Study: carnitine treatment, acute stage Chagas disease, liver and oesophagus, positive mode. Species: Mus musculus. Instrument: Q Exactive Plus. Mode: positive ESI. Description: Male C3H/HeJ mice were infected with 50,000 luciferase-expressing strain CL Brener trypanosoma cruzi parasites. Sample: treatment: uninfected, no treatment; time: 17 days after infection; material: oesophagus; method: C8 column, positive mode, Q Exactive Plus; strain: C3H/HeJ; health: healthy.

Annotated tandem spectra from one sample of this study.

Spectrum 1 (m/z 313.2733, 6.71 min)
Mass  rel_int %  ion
55.0550  20  C4H7+
57.0342  11  C3H5O+
57.0705  55  C4H9+
67.0547  22  C5H7+
69.0704  27  C5H9+
71.0860  33  C5H11+
81.0703  35  C6H9+
83.0858  20  C6H11+
84.9600  21
85.1017  15  C6H13+
91.0545  100  C7H7+
93.0701  10  C7H9+
95.0858  33  C7H11+
97.1013  14  C7H13+
105.0699  9  C8H9+
107.0858  9  C8H11+
109.1011  14  C8H13+
121.1012  10
123.1167  10  C9H15+
135.1164  7  C10H15+
149.0231  30
192.9100  8
248.8997  11
260.9316  8
271.2625  19
280.2338  11
288.9285  15
313.2729  64  precursor
The ion is C19H37O3+.

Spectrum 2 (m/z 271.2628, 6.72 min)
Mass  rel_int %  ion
55.0549  17  C4H7+
57.0706  41  C4H9+
59.0499  4  C3H7O+
67.0547  7  C5H7+
69.0704  18  C5H9+
71.0496  4  C4H7O+
71.0860  17  C5H11+
73.0653  5  C4H9O+
81.0703  10  C6H9+
83.0859  12  C6H11+
84.9601  7
85.1015  8  C6H13+
89.0600  3
93.0702  6  C7H9+
95.0859  9  C7H11+
97.0650  4  C6H9O+
97.1014  9  C7H13+
103.0756  18  C5H11O2+
107.0856  3  C8H11+
109.1015  4  C8H13+
117.0911  9  C6H13O2+
121.1012  6
125.0957  3  C8H13O+
135.1168  5  C10H15+
149.1324  3  C11H17+
192.9107  4
219.2102  4  C16H27+ (loss of CH8O2)
271.2625  100  precursor
The ion is C17H35O2+. Likely class: Fatty Acyls.

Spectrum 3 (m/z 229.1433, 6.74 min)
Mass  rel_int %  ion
55.0549  18  C4H7+
55.9351  11
56.9654  16
57.0342  21  C3H5O+
57.0706  12  C4H9+
60.0451  11
67.0548  100  C5H7+
69.0704  14  C5H9+
79.0547  11  C6H7+
81.0703  31  C6H9+
83.0860  13  C6H11+
84.9601  11
85.0652  10  C5H9O+
91.0545  15  C7H7+
93.0703  13  C7H9+
95.0858  15  C7H11+
105.0701  10  C8H9+
109.1013  85  C8H13+
113.9635  10
119.0857  11  C9H11+
128.9506  13
154.9414  17
155.1064  12  C9H15O2+ (loss of C3H6O2)
172.9521  23
173.1171  20  C9H17O3+ (loss of C3H4O)
182.0963  11
207.0240  20
229.1427  44  precursor
Ion C12H21O4+, likely [M+H]+ of C12H20O4; structure open.
